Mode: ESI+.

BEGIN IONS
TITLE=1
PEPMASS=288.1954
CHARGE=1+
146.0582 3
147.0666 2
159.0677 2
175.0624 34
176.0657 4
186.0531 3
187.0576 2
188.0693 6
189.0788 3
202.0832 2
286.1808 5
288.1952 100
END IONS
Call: The ion is C18H26NO2+. RT = 7.7 min.
Peaks:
  175.0624 = C10H9NO2+•
  188.0693 = C11H10NO2+
  288.1952 = precursor

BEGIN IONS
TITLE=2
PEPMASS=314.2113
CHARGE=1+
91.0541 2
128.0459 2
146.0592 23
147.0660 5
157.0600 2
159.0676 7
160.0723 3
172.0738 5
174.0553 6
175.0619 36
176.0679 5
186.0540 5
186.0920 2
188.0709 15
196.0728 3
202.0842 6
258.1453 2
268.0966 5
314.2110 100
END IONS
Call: Likely formula C20H27NO2 ([M+H]+, ion C20H28NO2+). Likely class: Quinolines and derivatives. RT = 7.6 min.
Peaks:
  91.0541 = C7H7+
  146.0592 = C9H8NO+
  159.0676 = C10H9NO+•
  174.0553 = C10H8NO2+
  175.0619 = C10H9NO2+•
  186.0540 = C11H8NO2+
  188.0709 = C11H10NO2+
  314.2110 = precursor
Structure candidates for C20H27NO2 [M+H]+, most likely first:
  CCCCCCCCC=CCc1[nH]c2ccccc2c(=O)c1O (in silico): 0.15
  1-hydroxy-2-[(Z)-undec-4-enyl]quinolin-4-one, CCCCCCC=CCCCc1cc(=O)c2ccccc2n1O: 0.08
  something else: 0.77

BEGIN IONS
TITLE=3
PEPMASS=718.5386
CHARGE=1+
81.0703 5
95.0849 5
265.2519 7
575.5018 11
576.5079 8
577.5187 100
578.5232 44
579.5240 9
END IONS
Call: Level 3: PE 34:1 | C39H76NO8P | [M+H]+. RT = 8.4 min.
Peaks:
  81.0703 = C6H9+
  95.0849 = C7H11+
  265.2519 = C18H33O+
  575.5018 = C37H67O4+
  576.5079 = C33H71NO4P+
  577.5187 = C37H69O4+

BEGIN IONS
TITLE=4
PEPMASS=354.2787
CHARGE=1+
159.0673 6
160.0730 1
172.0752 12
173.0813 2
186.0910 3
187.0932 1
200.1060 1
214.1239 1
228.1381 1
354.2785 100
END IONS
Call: Likely formula C24H35NO ([M+H]+, ion C24H36NO+). RT = 8.3 min.
Peaks:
  159.0673 = C10H9NO+•
  172.0752 = C11H10NO+
  186.0910 = C12H12NO+
  200.1060 = C13H14NO+
  228.1381 = C15H18NO+
  354.2785 = precursor
Structure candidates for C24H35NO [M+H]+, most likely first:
  CCCCCCCCC=CCCCCCc1cc(=O)c2ccccc2[nH]1 (in silico): 0.12
  something else: 0.88

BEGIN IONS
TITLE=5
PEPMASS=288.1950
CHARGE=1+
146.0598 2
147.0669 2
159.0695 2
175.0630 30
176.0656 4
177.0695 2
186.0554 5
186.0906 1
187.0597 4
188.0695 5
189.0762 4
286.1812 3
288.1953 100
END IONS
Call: The ion is C18H26NO2+. RT = 8.2 min.
Peaks:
  146.0598 = C9H8NO+
  175.0630 = C10H9NO2+•
  186.0906 = C12H12NO+
  188.0695 = C11H10NO2+
  288.1953 = precursor

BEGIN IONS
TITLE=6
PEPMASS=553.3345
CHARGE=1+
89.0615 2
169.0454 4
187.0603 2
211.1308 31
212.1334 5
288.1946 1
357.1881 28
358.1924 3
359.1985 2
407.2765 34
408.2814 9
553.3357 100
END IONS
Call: Likely formula C28H50O9 ([M+Na]+, ion C28H50NaO9+). Likely class: Fatty Acyls. RT = 7.7 min.
Peaks:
  187.0603 = C8H11O5+
  211.1308 = C10H20NaO3+
  357.1881 = C16H30NaO7+
  407.2765 = C22H40NaO5+
  553.3357 = precursor
Structure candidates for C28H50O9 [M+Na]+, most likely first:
  CCCCCCC=CCC(CC(=O)OC(CCCCCCC)CC(=O)O)OC1OC(C)C(O)C(O)C1O: 0.12
  CCCCCCCC=CC(CC(=O)O)OC(=O)CC(CCCCCCC)OC1OC(C)C(O)C(O)C1O (in silico): 0.11
  something else: 0.77

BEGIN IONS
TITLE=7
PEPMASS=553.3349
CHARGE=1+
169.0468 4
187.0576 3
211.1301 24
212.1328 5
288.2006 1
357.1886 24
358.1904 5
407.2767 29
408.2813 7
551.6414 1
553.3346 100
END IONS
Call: Likely formula C28H50O9 ([M+Na]+, ion C28H50NaO9+). Likely class: Fatty Acyls. RT = 7.7 min.
Peaks:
  169.0468 = C6H10NaO4+
  187.0576 = C6H12NaO5+
  211.1301 = C10H20NaO3+
  553.3346 = precursor
Structure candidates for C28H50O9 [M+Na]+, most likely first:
  CCCCCCC=CCC(CC(=O)OC(CCCCCCC)CC(=O)O)OC1OC(C)C(O)C(O)C1O: 0.12
  CCCCCCCC=CC(CC(=O)O)OC(=O)CC(CCCCCCC)OC1OC(C)C(O)C(O)C1O (in silico): 0.11
  something else: 0.77

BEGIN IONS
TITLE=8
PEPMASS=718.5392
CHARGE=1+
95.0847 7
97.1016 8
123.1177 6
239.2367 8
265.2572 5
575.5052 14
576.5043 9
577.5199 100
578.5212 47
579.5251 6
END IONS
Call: phosphatidylethanolamine; PE 34:1; C39H76NO8P; [M+H]+. Only the total of carbons and double bonds is known. RT = 8.4 min.
Peaks:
  95.0847 = C7H11+
  97.1016 = C7H13+
  239.2367 = C16H31O+

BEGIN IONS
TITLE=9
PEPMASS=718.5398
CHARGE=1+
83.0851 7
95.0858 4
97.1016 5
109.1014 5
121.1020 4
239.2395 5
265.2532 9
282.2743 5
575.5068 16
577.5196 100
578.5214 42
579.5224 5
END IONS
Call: Likely formula C39H76NO8P ([M+H]+, ion C39H77NO8P+). Likely class: Glycerophospholipids. RT = 8.7 min.
Peaks:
  83.0851 = C6H11+
  95.0858 = C7H11+
  97.1016 = C7H13+
  109.1014 = C8H13+

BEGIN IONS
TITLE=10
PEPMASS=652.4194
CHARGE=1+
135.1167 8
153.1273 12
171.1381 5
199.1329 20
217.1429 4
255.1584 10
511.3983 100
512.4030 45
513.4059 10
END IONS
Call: The ion is C32H63NO10P+. RT = 7.6 min.
Peaks:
  135.1167 = C10H15+
  153.1273 = C10H17O+
  171.1381 = C10H19O2+
  199.1329 = C11H19O3+
  217.1429 = C11H21O4+
  255.1584 = C14H23O4+
  511.3983 = C30H55O6+

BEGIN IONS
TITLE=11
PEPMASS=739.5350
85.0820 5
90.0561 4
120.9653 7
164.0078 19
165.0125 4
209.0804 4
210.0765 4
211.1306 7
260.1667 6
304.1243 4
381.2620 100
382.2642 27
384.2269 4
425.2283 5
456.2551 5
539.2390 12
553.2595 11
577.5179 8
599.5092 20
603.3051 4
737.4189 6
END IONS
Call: Unassigned. RT = 7.8 min

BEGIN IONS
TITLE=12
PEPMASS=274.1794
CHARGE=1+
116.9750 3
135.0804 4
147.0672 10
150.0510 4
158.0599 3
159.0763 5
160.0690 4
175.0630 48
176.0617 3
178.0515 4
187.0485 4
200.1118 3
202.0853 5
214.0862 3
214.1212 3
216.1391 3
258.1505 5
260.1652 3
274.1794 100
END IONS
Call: Likely formula C17H23NO2 ([M+H]+, ion C17H24NO2+). RT = 8.1 min.
Peaks:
  135.0804 = C9H11O+
  147.0672 = C9H9NO+•
  158.0599 = C10H8NO+
  175.0630 = C10H9NO2+•
  202.0853 = C12H12NO2+ loss of C5H12
  214.1212 = C14H16NO+ loss of C3H8O
  274.1794 = precursor

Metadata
Species: Pseudomonas aeruginosa
Instrument: impact
Setting: static 24-well plate, 37 C
Strain: PAO1
Medium: LB
Time: 72 h
Title: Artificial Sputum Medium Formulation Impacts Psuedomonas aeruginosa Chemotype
Tags: artificial sputum medium, ASM, Biofilm
